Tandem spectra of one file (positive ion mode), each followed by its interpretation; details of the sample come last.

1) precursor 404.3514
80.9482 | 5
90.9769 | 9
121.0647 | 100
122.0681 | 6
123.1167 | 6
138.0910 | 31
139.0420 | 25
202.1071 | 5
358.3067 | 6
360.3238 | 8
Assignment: C26H45NO2, [M+H]+: C18 0 N-Acyl Tyramine or an isomer (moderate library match). CCCCCCCCCCCCCCCCCC(=O)NCCc1ccc(O)cc1 The spectrum does not place double bonds or branches. Observed at 375 s.
Annotated peaks: 121.0647: C8H9O+ | 138.0910: C8H12NO+

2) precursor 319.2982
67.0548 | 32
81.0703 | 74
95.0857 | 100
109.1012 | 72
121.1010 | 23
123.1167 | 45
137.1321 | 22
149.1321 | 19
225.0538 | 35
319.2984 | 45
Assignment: The ion is C22H39O+. Class: Fatty Acyls. Observed at 382 s.
Annotated peaks: 67.0548: C5H7+ | 81.0703: C6H9+ | 95.0857: C7H11+ | 109.1012: C8H13+ | 137.1321: C10H17+ | 149.1321: C11H17+ | 319.2984: C22H39O+ (precursor)

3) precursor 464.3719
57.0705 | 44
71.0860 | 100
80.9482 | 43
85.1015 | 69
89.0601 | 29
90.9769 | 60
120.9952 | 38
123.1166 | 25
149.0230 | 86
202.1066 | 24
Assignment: The ion is C28H50NO4+. Observed at 382 s.
Annotated peaks: 57.0705: C4H9+ | 71.0860: C5H11+ | 85.1015: C6H13+ | 149.0230: C8H5O3+ | 202.1066: C9H16NO4+

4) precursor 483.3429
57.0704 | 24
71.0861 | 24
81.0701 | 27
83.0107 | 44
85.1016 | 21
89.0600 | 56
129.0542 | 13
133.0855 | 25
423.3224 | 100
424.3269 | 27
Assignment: Ion C29H48NaO4+, likely [M+Na]+ of C29H48O4; structure open. Observed at 382 s.
Annotated peaks: 57.0704: C4H9+ | 71.0861: C5H11+ | 81.0701: C6H9+ | 83.0107: C2H4NaO2+ | 85.1016: C6H13+ | 129.0542: C6H9O3+ | 423.3224: C27H44NaO2+

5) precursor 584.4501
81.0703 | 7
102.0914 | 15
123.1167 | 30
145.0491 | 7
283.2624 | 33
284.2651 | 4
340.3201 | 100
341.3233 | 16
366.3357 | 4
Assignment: Ion C33H62NO7+, likely [M+H]+ of C33H61NO7; structure open. Class: Fatty Acyls. Observed at 383 s.
Structure candidates for C33H61NO7 [M+H]+, most likely first: CCCCCCCCCCCCCCCC(=O)OCCN1C(C)(C)CC(OC(=O)CCC(=O)OCCO)CC1(C)C (in silico): 0.19 | something else: 0.81
Annotated peaks: 81.0703: C6H9+ | 102.0914: C5H12NO+ | 145.0491: C6H9O4+ | 283.2624: C18H35O2+ | 340.3201: C21H42NO2+ | 366.3357: C23H44NO2+

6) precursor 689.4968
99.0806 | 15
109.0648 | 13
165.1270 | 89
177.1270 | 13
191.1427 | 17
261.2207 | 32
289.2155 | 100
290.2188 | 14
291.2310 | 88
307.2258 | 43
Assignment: The ion is C41H69O8+. Class: Fatty Acyls. Observed at 383 s.
Annotated peaks: 99.0806: C6H11O+ | 109.0648: C7H9O+ | 165.1270: C11H17O+ | 177.1270: C12H17O+ | 191.1427: C13H19O+ | 261.2207: C18H29O+ | 289.2155: C19H29O2+ | 291.2310: C19H31O2+ | 307.2258: C19H31O3+

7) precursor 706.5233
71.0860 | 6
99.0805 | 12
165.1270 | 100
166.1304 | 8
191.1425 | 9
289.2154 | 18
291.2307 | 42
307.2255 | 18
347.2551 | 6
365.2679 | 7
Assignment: Ion C41H72NO8+, likely [M+NH4]+ of C41H68O8; structure open. Class: Fatty Acyls. Observed at 384 s.
Annotated peaks: 71.0860: C5H11+ | 99.0805: C6H11O+ | 165.1270: C11H17O+ | 191.1425: C13H19O+ | 289.2154: C19H29O2+ | 291.2307: C19H31O2+ | 365.2679: C22H37O4+

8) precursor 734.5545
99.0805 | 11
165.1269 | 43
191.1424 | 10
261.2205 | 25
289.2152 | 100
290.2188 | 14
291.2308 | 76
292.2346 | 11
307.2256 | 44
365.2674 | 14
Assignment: Ion C43H76NO8+, likely [M+NH4]+ of C43H72O8; structure open. Class: Fatty Acyls. Observed at 384 s.
Structure candidates for C43H72O8 [M+NH4]+, most likely first: CCCCCc1cc(C)c(CCCCCCCCC(=O)OCC(CO)OC(=O)CCCCCCCCCCc2oc(CCCCCO)cc2C)o1 (in silico): 0.07 | CCCCCc1cc(C)c(CCCCCCCCC(=O)OC(CO)COC(=O)CCCCCCCCCCc2oc(CCCCCO)cc2C)o1 (in silico): 0.06 | something else: 0.87
Annotated peaks: 99.0805: C6H11O+ | 165.1269: C11H17O+ | 191.1424: C13H19O+ | 261.2205: C18H29O+ | 289.2152: C19H29O2+ | 291.2308: C19H31O2+ | 307.2256: C19H31O3+ | 365.2674: C22H37O4+

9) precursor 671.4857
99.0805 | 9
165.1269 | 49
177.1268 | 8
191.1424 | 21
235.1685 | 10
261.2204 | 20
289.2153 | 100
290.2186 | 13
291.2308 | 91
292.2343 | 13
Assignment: Ion C41H67O7+, likely [M+H]+ of C41H66O7; structure open. Class: Fatty Acyls. Observed at 386 s.
Annotated peaks: 99.0805: C6H11O+ | 165.1269: C11H17O+ | 177.1268: C12H17O+ | 191.1424: C13H19O+ | 235.1685: C15H23O2+ | 261.2204: C18H29O+ | 289.2153: C19H29O2+ | 291.2308: C19H31O2+

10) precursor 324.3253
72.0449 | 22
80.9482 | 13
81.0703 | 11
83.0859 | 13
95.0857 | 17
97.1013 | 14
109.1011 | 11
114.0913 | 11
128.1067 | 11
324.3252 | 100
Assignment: The ion is C21H42NO+. Observed at 389 s.
Annotated peaks: 72.0449: C3H6NO+ | 81.0703: C6H9+ | 83.0859: C6H11+ | 95.0857: C7H11+ | 97.1013: C7H13+ | 109.1011: C8H13+ | 114.0913: C6H12NO+ | 128.1067: C7H14NO+ | 324.3252: C21H42NO+ (precursor)

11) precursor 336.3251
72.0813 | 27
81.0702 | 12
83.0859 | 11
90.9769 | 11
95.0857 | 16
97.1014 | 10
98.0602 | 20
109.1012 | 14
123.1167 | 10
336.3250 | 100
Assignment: Tentative composition C22H42NO+. Observed at 391 s.
Annotated peaks: 72.0813: C4H10N+ | 81.0702: C6H9+ | 83.0859: C6H11+ | 95.0857: C7H11+ | 97.1014: C7H13+ | 98.0602: C5H8NO+ | 109.1012: C8H13+ | 336.3250: C22H42NO+ (precursor)

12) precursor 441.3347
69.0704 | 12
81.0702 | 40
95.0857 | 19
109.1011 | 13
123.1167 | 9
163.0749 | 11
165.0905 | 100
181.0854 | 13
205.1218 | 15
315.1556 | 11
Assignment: The ion is C29H45O3+. Class: Prenol lipids. Observed at 391 s.
Annotated peaks: 69.0704: C5H9+ | 81.0702: C6H9+ | 95.0857: C7H11+ | 109.1011: C8H13+ | 163.0749: C10H11O2+ | 165.0905: C10H13O2+ | 181.0854: C10H13O3+ | 205.1218: C13H17O2+

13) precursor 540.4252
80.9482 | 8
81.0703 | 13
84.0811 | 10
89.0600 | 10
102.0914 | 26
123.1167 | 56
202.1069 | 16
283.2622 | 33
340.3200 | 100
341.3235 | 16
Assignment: Ion C31H58NO6+, likely [M+H]+ of C31H57NO6; structure open. Class: Fatty Acyls. Observed at 399 s.
Structure candidates for C31H57NO6 [M+H]+, most likely first: CCCCCCCCCCCCCCCC(=O)OCCN1C(C)(C)CC(OC(=O)CCC(=O)O)CC1(C)C (in silico): 0.23 | something else: 0.77
Annotated peaks: 81.0703: C6H9+ | 84.0811: C5H10N+ | 102.0914: C5H12NO+ | 202.1069: C9H16NO4+ | 283.2622: C18H35O2+ | 340.3200: C21H42NO2+

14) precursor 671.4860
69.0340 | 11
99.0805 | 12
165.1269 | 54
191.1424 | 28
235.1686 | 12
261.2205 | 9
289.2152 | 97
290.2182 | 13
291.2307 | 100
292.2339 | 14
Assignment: Ion C41H67O7+, likely [M+H]+ of C41H66O7; structure open. Class: Fatty Acyls. Observed at 408 s.
Annotated peaks: 69.0340: C4H5O+ | 99.0805: C6H11O+ | 165.1269: C11H17O+ | 191.1424: C13H19O+ | 235.1686: C15H23O2+ | 261.2205: C18H29O+ | 289.2152: C19H29O2+ | 291.2307: C19H31O2+

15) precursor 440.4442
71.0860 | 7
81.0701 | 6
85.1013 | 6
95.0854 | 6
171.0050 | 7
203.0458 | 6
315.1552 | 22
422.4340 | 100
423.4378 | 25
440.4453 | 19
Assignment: Tentative composition C28H58NO2+. Observed at 411 s.
Annotated peaks: 71.0860: C5H11+ | 81.0701: C6H9+ | 85.1013: C6H13+ | 95.0854: C7H11+ | 422.4340: C28H56NO+ | 440.4453: C28H58NO2+ (precursor)

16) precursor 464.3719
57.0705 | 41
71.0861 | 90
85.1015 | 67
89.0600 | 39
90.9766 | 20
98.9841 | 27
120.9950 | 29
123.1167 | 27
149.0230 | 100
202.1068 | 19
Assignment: The ion is C28H50NO4+. Observed at 416 s.
Annotated peaks: 57.0705: C4H9+ | 71.0861: C5H11+ | 85.1015: C6H13+ | 149.0230: C8H5O3+ | 202.1068: C9H16NO4+

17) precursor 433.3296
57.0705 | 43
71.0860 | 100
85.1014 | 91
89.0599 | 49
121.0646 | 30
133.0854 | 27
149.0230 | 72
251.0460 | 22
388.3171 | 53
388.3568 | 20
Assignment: The ion is C27H45O4+. Observed at 417 s.
Structure candidates for C27H44O4 [M+H]+, most likely first: CC(CC(=O)OCC=CCO)C1CCC2C3CCC4CC(O)CCC4(C)C3CCC12C: 0.06 | Isolithocholic acid, acetate-methyl ester, COC(=O)CCC(C)C1CCC2C3CCC4CC(OC(C)=O)CCC4(C)C3CCC12C: 0.05 | CCC(C)C1CCC2C3C(OC(C)=O)CC4CC(OC(C)=O)CCC4(C)C3CCC12C: 0.04 | something else: 0.85
Annotated peaks: 57.0705: C4H9+ | 71.0860: C5H11+ | 85.1014: C6H13+ | 121.0646: C8H9O+ | 149.0230: C8H5O3+

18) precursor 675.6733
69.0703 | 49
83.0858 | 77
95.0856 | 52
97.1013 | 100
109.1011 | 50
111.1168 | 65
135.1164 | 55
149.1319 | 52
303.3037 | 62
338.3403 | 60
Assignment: The ion is C44H87N2O2+. Class: Fatty Acyls. Observed at 419 s.
Annotated peaks: 69.0703: C5H9+ | 83.0858: C6H11+ | 95.0856: C7H11+ | 97.1013: C7H13+ | 109.1011: C8H13+ | 111.1168: C8H15+ | 135.1164: C10H15+ | 149.1319: C11H17+ | 303.3037: C22H39+

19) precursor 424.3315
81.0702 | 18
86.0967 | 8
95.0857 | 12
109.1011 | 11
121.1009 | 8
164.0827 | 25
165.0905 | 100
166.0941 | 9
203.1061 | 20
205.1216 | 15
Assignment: Level 4: C29H44O2+. Observed at 420 s.
Annotated peaks: 81.0702: C6H9+ | 95.0857: C7H11+ | 109.1011: C8H13+ | 164.0827: C10H12O2+• | 165.0905: C10H13O2+ | 203.1061: C13H15O2+ | 205.1216: C13H17O2+

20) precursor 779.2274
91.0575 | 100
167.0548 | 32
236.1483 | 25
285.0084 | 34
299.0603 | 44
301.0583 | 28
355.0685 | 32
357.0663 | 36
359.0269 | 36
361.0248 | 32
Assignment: No annotation. Observed at 420 s.

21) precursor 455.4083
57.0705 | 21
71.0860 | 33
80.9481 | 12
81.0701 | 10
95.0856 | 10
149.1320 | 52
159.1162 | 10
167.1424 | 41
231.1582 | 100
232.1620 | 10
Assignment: The ion is C28H55O4+. Class: Fatty Acyls. Observed at 451 s.
Annotated peaks: 57.0705: C4H9+ | 71.0860: C5H11+ | 81.0701: C6H9+ | 95.0856: C7H11+ | 149.1320: C11H17+ | 159.1162: C12H15+ | 167.1424: C11H19O+ | 231.1582: C12H23O4+

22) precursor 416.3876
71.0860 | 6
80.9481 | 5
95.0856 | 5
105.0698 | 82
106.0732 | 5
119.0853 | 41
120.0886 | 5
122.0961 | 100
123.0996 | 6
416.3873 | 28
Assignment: Ion C28H50NO+, likely [M+H]+ of C28H49NO; structure open. Class: Fatty Acyls. Observed at 452 s.
Structure candidates for C28H49NO [M+H]+, most likely first: CCCCCCCCCCCCCCCCCCCC(=O)NCCc1ccccc1 (in silico): 0.17 | something else: 0.83
Annotated peaks: 71.0860: C5H11+ | 95.0856: C7H11+ | 105.0698: C8H9+ | 119.0853: C9H11+ | 122.0961: C8H12N+ | 416.3873: C28H50NO+ (precursor)

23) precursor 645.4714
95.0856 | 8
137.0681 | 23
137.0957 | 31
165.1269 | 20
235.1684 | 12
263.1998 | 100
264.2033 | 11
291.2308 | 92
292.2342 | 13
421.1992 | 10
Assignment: Ion C39H65O7+, likely [M+H]+ of C39H64O7; structure open. Observed at 454 s.
Annotated peaks: 95.0856: C7H11+ | 137.0957: C9H13O+ | 165.1269: C11H17O+ | 235.1684: C15H23O2+ | 263.1998: C17H27O2+ | 291.2308: C19H31O2+

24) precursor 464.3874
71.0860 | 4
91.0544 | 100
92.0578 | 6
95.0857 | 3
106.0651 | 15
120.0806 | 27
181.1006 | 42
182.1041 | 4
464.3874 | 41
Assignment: The ion is C32H50NO+. Observed at 467 s.
Annotated peaks: 91.0544: C7H7+ | 106.0651: C7H8N+ | 120.0806: C8H10N+ | 181.1006: C14H13+ | 464.3874: C32H50NO+ (precursor)

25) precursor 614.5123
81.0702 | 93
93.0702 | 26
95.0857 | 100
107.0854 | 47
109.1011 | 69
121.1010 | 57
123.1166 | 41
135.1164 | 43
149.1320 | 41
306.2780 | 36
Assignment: Tentative composition C39H68NO4+. Another ion of the same compound would help confirm this. Observed at 469 s.
Annotated peaks: 81.0702: C6H9+ | 93.0702: C7H9+ | 95.0857: C7H11+ | 107.0854: C8H11+ | 109.1011: C8H13+ | 135.1164: C10H15+ | 149.1320: C11H17+ | 306.2780: C20H36NO+

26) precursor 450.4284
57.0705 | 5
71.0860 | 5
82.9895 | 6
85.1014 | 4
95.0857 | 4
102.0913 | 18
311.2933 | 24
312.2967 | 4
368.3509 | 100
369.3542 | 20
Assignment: The ion is C29H56NO2+. Observed at 475 s.
Annotated peaks: 57.0705: C4H9+ | 71.0860: C5H11+ | 95.0857: C7H11+ | 102.0913: C5H12NO+ | 311.2933: C20H39O2+ | 368.3509: C23H46NO2+

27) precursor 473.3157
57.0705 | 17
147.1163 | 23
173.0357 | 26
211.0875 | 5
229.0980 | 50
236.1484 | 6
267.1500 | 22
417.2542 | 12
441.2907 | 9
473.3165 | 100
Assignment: Ion C29H46O3P+, likely [M+H]+ of C29H45O3P; structure open. Class: Benzene and substituted derivatives. Observed at 476 s.
Structure candidates for C29H45O3P [M+H]+, most likely first: bis(2,4-ditert-butylphenyl) methyl phosphite, COP(Oc1ccc(C(C)(C)C)cc1C(C)(C)C)Oc1ccc(C(C)(C)C)cc1C(C)(C)C: 0.30 | bis(2-butan-2-yl-4-butylphenyl) methyl phosphite, CCCCc1ccc(OP(OC)Oc2ccc(CCCC)cc2C(C)CC)c(C(C)CC)c1: 0.08 | CC(C)(C)c1ccc(OP(C)(=O)Oc2ccc(C(C)(C)C)cc2C(C)(C)C)c(C(C)(C)C)c1: 0.07 | bis[4-tert-butyl-2-(2-methylpropyl)phenyl] methyl phosphite, COP(Oc1ccc(C(C)(C)C)cc1CC(C)C)Oc1ccc(C(C)(C)C)cc1CC(C)C: 0.05 | something else: 0.50
Annotated peaks: 57.0705: C4H9+ | 147.1163: C11H15+ | 173.0357: C7H10O3P+ | 229.0980: C11H18O3P+ | 417.2542: C25H38O3P+ | 473.3165: C29H46O3P+ (precursor)

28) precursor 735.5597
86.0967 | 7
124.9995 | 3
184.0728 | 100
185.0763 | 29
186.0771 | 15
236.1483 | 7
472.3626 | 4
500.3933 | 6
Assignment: Unassigned. Observed at 478 s.

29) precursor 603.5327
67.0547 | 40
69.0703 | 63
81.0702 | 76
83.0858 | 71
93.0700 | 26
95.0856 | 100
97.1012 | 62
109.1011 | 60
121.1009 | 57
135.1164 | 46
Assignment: The ion is C39H71O4+. Class: Glycerolipids. Observed at 478 s.
Annotated peaks: 67.0547: C5H7+ | 69.0703: C5H9+ | 81.0702: C6H9+ | 83.0858: C6H11+ | 93.0700: C7H9+ | 95.0856: C7H11+ | 97.1012: C7H13+ | 109.1011: C8H13+ | 135.1164: C10H15+

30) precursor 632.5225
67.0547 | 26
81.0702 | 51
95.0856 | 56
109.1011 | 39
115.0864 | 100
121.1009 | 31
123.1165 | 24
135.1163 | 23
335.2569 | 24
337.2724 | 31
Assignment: Level 3: DG 18:2_18:3 | C39H66O5 | [M+NH4]+. Observed at 480 s.
Annotated peaks: 67.0547: C5H7+ | 81.0702: C6H9+ | 95.0856: C7H11+ | 109.1011: C8H13+ | 135.1163: C10H15+ | 335.2569: C21H35O3+

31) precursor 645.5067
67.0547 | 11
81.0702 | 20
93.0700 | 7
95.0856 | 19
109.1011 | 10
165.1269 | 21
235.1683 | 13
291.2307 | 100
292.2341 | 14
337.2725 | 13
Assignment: Ion C40H69O6+, likely [M+H]+ of C40H68O6; structure open. Observed at 483 s.
Annotated peaks: 67.0547: C5H7+ | 81.0702: C6H9+ | 93.0700: C7H9+ | 95.0856: C7H11+ | 109.1011: C8H13+ | 165.1269: C11H17O+ | 235.1683: C15H23O2+ | 291.2307: C19H31O2+ | 337.2725: C21H37O3+

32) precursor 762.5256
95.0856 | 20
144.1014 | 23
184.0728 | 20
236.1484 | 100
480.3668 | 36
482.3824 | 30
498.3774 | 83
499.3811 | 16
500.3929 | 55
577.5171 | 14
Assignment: Ion C40H77NO10P+, likely [M+H]+ of C40H76NO10P; structure open. Class: Glycerophospholipids. Observed at 485 s.
Annotated peaks: 95.0856: C7H11+ | 144.1014: C7H14NO2+ | 184.0728: C5H15NO4P+ | 236.1484: C10H22NO5+ | 480.3668: C28H50NO5+ | 482.3824: C28H52NO5+ | 498.3774: C28H52NO6+ | 500.3929: C28H54NO6+ | 577.5171: C37H69O4+

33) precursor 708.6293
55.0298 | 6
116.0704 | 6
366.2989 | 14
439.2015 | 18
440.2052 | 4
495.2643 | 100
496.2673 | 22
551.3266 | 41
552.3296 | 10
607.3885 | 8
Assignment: Unassigned. Observed at 488 s.

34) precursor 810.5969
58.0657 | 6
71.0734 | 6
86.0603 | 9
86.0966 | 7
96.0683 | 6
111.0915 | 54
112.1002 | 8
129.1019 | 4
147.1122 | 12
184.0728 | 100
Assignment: phosphatidylcholine; PC 38:4; C46H84NO8P; [M+H]+. Observed at 490 s.
Annotated peaks: 58.0657: C3H8N+ | 86.0603: C4H8NO+ | 86.0966: C5H12N+ | 184.0728: C5H15NO4P+

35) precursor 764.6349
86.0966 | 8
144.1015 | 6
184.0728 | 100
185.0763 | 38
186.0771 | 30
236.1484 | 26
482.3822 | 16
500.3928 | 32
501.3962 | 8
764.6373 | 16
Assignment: Fragments are those of a DGTS or DGTA betaine lipid. Mass fits DGTS 36:2, C46H85NO7, as [M+H]+. Observed at 495 s.
Annotated peaks: 144.1015: C7H14NO2+ | 236.1484: C10H22NO5+ | 482.3822: C28H52NO5+ | 500.3928: C28H54NO6+ | 764.6373: C46H86NO7+ (precursor)

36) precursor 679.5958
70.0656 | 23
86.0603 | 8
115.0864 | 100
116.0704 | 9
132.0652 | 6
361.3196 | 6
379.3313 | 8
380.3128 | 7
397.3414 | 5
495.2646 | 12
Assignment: Ion C41H79N2O5+, likely [M+H]+ of C41H78N2O5; structure open. Class: Carboxylic acids and derivatives. Observed at 500 s.
Structure candidates for C41H78N2O5 [M+H]+, most likely first: CCCCCCCCC=CCCCCCCCC(=O)OC(CCCCCCCCC)CCCCCCCC(=O)NC(CCCN)C(=O)O: 0.08 | CCCCCCCCC=CCCCCCCCC(=O)OC(CCCCCCCCCCCCCCC)CC(=O)NC(CCCN)C(=O)O (in silico): 0.08 | CCCCCCCCC=CCCCCCCCC(=O)OC(CCCCCC)CCCCCCCCCCC(=O)NC(CCCN)C(=O)O (in silico): 0.04 | CCCCCCCCCCC=CCCCC(CCCCCCCC(=O)NC(CCCN)C(=O)O)OC(=O)CCCCCCCCCCC: 0.03 | something else: 0.77
Annotated peaks: 70.0656: C4H8N+ | 86.0603: C4H8NO+ | 115.0864: C5H11N2O+ | 116.0704: C5H10NO2+ | 132.0652: C5H10NO3+ | 379.3313: C23H43N2O2+ | 397.3414: C23H45N2O3+

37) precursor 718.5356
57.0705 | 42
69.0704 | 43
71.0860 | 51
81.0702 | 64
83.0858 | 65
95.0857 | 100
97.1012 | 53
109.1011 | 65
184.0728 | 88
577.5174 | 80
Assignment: The ion is C39H77NO8P+. Class: Glycerophospholipids. Observed at 501 s.
Annotated peaks: 57.0705: C4H9+ | 69.0704: C5H9+ | 71.0860: C5H11+ | 81.0702: C6H9+ | 83.0858: C6H11+ | 95.0857: C7H11+ | 97.1012: C7H13+ | 109.1011: C8H13+ | 184.0728: C5H15NO4P+ | 577.5174: C37H69O4+

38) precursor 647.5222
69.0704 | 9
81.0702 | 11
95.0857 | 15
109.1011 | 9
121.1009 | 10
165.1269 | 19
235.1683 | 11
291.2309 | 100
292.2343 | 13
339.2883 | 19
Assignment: Tentative composition C40H71O6+. Observed at 501 s.
Annotated peaks: 69.0704: C5H9+ | 81.0702: C6H9+ | 95.0857: C7H11+ | 109.1011: C8H13+ | 165.1269: C11H17O+ | 235.1683: C15H23O2+ | 291.2309: C19H31O2+ | 339.2883: C21H39O3+

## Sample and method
Acquired on: Q Exactive Plus
Run type: pooled QC
Title: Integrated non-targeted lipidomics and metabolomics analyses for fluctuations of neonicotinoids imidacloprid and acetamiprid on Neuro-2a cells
